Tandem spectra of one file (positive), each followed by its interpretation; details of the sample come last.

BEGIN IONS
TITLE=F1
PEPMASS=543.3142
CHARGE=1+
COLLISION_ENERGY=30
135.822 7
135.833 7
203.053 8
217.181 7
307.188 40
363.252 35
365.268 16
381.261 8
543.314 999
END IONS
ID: Likely formula C26H48O10 ([M+Na]+, ion C26H48NaO10+). Confidence 0.94. RT 4.5 min.
Annotated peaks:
- 543.314 precursor
- 381.261 C20H38NaO5+
- 365.268 C20H38NaO4+
- 363.252 C20H36NaO4+
- 307.188 C16H28NaO4+
- 217.181 C12H25O3+
- 203.053 C6H12NaO6+

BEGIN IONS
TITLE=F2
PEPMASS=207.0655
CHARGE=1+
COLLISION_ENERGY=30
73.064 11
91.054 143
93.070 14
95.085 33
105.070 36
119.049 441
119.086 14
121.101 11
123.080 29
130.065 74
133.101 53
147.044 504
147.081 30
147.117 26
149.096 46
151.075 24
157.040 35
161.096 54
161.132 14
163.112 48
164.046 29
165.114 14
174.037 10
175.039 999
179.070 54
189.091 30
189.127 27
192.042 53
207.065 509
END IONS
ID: The ion is C11H11O4+. Class: Cinnamic acids and derivatives. Possibly formed in the source. Confidence 1.00. RT 4.5 min.
Annotated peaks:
- 207.065 precursor
- 179.070 C10H11O3+
- 175.039 C10H7O3+
- 147.044 C9H7O2+
- 119.049 C8H7O+
- 91.054 C7H7+

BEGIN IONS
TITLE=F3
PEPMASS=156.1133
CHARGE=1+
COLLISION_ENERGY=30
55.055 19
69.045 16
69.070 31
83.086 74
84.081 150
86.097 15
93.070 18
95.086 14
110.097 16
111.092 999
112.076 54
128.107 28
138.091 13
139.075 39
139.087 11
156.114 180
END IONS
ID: Likely formula C7H13N3O ([M+H]+, ion C7H14N3O+). Class: Carboxylic acids and derivatives. Confidence 0.72. RT 4.5 min.
Annotated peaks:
- 156.114 precursor
- 112.076 C6H10NO+
- 111.092 C6H11N2+
- 84.081 C5H10N+
- 83.086 C6H11+

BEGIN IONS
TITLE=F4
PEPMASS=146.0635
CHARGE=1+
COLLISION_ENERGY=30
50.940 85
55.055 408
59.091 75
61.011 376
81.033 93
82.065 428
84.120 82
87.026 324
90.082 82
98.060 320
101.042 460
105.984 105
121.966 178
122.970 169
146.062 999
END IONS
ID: The ion is C6H12NOS+. Confidence 0.93. RT 4.5 min.
Annotated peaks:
- 146.062 precursor
- 101.042 C5H9S+
- 98.060 C5H8NO+
- 87.026 C4H7S+
- 82.065 C5H8N+
- 81.033 C5H5O+
- 61.011 C2H5S+
- 55.055 C4H7+

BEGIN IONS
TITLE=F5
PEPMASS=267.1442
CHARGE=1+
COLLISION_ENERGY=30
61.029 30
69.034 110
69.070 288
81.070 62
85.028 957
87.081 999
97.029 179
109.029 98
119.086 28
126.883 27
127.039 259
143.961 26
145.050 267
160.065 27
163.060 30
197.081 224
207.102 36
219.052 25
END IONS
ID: Likely formula C11H22O7 ([M+H]+, ion C11H23O7+). Confidence 0.98. RT 4.5 min.
Annotated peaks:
- 197.081 C10H13O4+
- 145.050 C6H9O4+
- 127.039 C6H7O3+
- 109.029 C6H5O2+
- 97.029 C5H5O2+
- 87.081 C5H11O+
- 85.028 C4H5O2+
- 81.070 C6H9+
- 69.070 C5H9+
- 69.034 C4H5O+
Candidates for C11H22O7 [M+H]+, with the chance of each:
- 2-(hydroxymethyl)-6-(4-hydroxypentoxy)oxane-3,4,5-triol, CC(O)CCCOC1OC(CO)C(O)C(O)C1O (0.15)
- CC(CCO)COC1OC(CO)C(O)C(O)C1O (in silico) (0.03)
- not listed (0.82)

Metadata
Organism or sample type: Arabidopsis thaliana
Acquired on: Thermo Q Exactive HF hybrid Orbitrap
Sample: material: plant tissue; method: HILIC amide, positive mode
Project: Arabidopsis Nit1 knockout metabolomics
